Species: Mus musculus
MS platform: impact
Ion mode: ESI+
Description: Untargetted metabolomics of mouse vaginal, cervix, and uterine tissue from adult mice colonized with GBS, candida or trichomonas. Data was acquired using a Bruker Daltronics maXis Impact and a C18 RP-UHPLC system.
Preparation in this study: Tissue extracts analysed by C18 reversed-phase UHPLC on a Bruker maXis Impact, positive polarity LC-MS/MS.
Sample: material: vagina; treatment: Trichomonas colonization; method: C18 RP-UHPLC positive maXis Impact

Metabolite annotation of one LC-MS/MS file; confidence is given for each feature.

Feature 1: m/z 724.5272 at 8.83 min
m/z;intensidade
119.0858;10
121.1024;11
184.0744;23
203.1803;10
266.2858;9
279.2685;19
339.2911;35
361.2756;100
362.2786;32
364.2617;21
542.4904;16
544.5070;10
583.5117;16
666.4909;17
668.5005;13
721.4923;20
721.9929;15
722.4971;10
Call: Composition C41H75NO7P+; not identified further.
Peak formulas, by exact mass: 119.0858 = C9H11+; 121.1024 = C9H13+; 184.0744 = C5H15NO4P+; 203.1803 = C15H23+; 266.2858 = C18H36N+; 279.2685 = C19H35O+; 339.2911 = C21H39O3+; 361.2756 = C23H37O3+; 364.2617 = C18H39NO4P+; 583.5117 = C39H67O3+; 666.4909 = C38H69NO6P+ (loss of C3H6O)

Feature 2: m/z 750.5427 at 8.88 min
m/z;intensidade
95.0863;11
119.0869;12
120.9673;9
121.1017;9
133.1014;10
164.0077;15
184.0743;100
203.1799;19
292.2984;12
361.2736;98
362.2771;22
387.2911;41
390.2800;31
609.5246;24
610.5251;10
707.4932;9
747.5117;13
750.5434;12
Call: Composition C43H77NO7P+; not identified further. Likely class: Glycerophospholipids.
Peak formulas, by exact mass: 95.0863 = C7H11+; 119.0869 = C9H11+; 121.1017 = C9H13+; 133.1014 = C10H13+; 184.0743 = C5H15NO4P+; 203.1799 = C15H23+; 361.2736 = C23H37O3+; 387.2911 = C25H39O3+; 750.5434 = precursor

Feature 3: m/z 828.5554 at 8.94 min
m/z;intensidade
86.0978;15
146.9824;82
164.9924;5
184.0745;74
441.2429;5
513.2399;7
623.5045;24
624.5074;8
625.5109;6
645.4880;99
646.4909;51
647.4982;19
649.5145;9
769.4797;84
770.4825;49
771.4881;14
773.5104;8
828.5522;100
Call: Composition C46H80NNaO8P+; not identified further.
Peak formulas, by exact mass: 146.9824 = C2H5NaO4P+; 164.9924 = C2H7NaO5P+; 513.2399 = C27H39NaO6P+; 769.4797 = C43H71NaO8P+ (loss of C3H9N); 773.5104 = C43H75NaO8P+ (loss of C3H5N)

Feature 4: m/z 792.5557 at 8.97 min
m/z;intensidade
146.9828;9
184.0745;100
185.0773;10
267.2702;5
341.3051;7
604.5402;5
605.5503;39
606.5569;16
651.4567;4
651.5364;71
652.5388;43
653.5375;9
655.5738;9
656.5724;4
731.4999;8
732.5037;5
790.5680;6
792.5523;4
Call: Composition C45H79NO8P+; not identified further.
Peak formulas, by exact mass: 184.0745 = C5H15NO4P+; 267.2702 = C18H35O+; 341.3051 = C21H41O3+; 605.5503 = C39H73O4+; 792.5523 = precursor

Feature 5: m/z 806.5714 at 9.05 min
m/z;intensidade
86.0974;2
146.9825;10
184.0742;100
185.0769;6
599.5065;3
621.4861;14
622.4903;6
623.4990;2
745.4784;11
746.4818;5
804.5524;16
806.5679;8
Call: C46H81NO8P+; most likely C46H80NO8P as [M+H]+. No structure assigned.
Peak formulas, by exact mass: 184.0742 = C5H15NO4P+; 621.4861 = C34H70O7P+; 806.5679 = precursor
